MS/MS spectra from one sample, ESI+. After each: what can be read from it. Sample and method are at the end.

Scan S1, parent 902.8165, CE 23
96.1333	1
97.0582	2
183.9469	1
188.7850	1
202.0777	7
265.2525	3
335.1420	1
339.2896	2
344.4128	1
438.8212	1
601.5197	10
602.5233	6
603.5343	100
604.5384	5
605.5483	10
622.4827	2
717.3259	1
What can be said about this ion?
Level 3: TG 54:3 | C57H104O6 | [M+NH4]+. Only the total of carbons and double bonds is known. Elutes at 930 s.
Assigned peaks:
  m/z 601.5197 C39H69O4+
  m/z 603.5343 C39H71O4+
  m/z 605.5483 C39H73O4+

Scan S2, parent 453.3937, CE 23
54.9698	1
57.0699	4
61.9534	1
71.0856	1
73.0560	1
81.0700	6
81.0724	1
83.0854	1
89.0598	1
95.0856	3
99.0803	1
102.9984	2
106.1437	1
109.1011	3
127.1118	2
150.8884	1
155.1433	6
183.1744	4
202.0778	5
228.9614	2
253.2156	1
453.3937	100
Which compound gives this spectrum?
The ion is C28H53O4+. May be an in-source fragment. Elutes at 931 s.
Assigned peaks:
  m/z 57.0699 C4H9+
  m/z 71.0856 C5H11+
  m/z 81.0700 C6H9+
  m/z 83.0854 C6H11+
  m/z 95.0856 C7H11+
  m/z 99.0803 C6H11O+
  m/z 109.1011 C8H13+
  m/z 127.1118 C8H15O+
  m/z 155.1433 C10H19O+
  m/z 183.1744 C12H23O+
  m/z 253.2156 C16H29O2+
  m/z 453.3937 C28H53O4+ precursor

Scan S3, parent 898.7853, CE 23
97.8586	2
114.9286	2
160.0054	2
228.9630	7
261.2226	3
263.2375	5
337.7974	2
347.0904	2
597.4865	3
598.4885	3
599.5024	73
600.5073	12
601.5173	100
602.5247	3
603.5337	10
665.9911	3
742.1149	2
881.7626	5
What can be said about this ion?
Level 3: TG 54:5 | C57H100O6 | [M+NH4]+. Elutes at 932 s.
Assigned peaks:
  m/z 263.2375 C18H31O+
  m/z 599.5024 C39H67O4+
  m/z 601.5173 C39H69O4+
  m/z 603.5337 C39H71O4+

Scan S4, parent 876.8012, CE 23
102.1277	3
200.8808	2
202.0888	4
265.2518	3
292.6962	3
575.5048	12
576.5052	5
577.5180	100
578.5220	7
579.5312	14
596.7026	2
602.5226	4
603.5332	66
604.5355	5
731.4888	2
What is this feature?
triacylglycerol; TG 52:2; C55H102O6; [M+NH4]+. Sum composition; the individual chains are not resolved. Elutes at 934 s.
Assigned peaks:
  m/z 575.5048 C37H67O4+
  m/z 577.5180 C37H69O4+
  m/z 603.5332 C39H71O4+

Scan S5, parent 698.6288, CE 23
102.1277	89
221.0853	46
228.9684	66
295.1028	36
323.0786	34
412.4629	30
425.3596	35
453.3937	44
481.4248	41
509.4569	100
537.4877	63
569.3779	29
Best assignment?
The ion is C42H84NO6+. Class: Glycerolipids. Elutes at 936 s.
Assigned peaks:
  m/z 453.3937 C28H53O4+
  m/z 481.4248 C30H57O4+
  m/z 509.4569 C32H61O4+
  m/z 537.4877 C34H65O4+

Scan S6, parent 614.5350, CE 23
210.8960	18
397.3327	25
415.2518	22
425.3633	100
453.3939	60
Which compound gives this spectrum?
C36H72NO6+; most likely C36H68O6 as [M+NH4]+. No structure assigned. Class: Glycerolipids. Elutes at 939 s.
Assigned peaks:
  m/z 425.3633 C26H49O4+
  m/z 453.3939 C28H53O4+

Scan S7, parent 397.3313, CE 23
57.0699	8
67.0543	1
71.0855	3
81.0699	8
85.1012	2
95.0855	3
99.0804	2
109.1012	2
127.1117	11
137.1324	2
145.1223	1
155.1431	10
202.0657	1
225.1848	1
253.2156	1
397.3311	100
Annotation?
The ion is C24H45O4+. Class: Fatty Acyls. May be an in-source fragment. Elutes at 940 s.
Assigned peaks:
  m/z 57.0699 C4H9+
  m/z 67.0543 C5H7+
  m/z 71.0855 C5H11+
  m/z 81.0699 C6H9+
  m/z 85.1012 C6H13+
  m/z 95.0855 C7H11+
  m/z 99.0804 C6H11O+
  m/z 109.1012 C8H13+
  m/z 127.1117 C8H15O+
  m/z 137.1324 C10H17+
  m/z 145.1223 C8H17O2+
  m/z 155.1431 C10H19O+
  m/z 225.1848 C14H25O2+
  m/z 253.2156 C16H29O2+
  m/z 397.3311 C24H45O4+ precursor

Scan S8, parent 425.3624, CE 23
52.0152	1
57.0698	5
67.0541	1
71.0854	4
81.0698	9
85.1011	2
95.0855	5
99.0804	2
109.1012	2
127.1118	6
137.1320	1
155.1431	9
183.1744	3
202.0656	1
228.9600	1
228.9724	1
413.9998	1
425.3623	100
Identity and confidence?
The ion is C26H49O4+. May be an in-source fragment. Elutes at 940 s.
Assigned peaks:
  m/z 57.0698 C4H9+
  m/z 67.0541 C5H7+
  m/z 71.0854 C5H11+
  m/z 81.0698 C6H9+
  m/z 85.1011 C6H13+
  m/z 95.0855 C7H11+
  m/z 99.0804 C6H11O+
  m/z 109.1012 C8H13+
  m/z 127.1118 C8H15O+
  m/z 137.1320 C10H17+
  m/z 155.1431 C10H19O+
  m/z 183.1744 C12H23O+
  m/z 425.3623 C26H49O4+ precursor

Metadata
Source: Homo sapiens
Mass spectrometer: Thermo Orbitrap Exploris 240
Preparation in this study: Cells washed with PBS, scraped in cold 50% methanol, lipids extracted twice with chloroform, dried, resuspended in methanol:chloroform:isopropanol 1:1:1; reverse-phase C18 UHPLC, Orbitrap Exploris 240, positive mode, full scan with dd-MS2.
Time: 48 hours post infection
Material: cultured fibroblast cells
Strain: HFF-hTERT fibroblasts
Treatment: mock infection
Sample: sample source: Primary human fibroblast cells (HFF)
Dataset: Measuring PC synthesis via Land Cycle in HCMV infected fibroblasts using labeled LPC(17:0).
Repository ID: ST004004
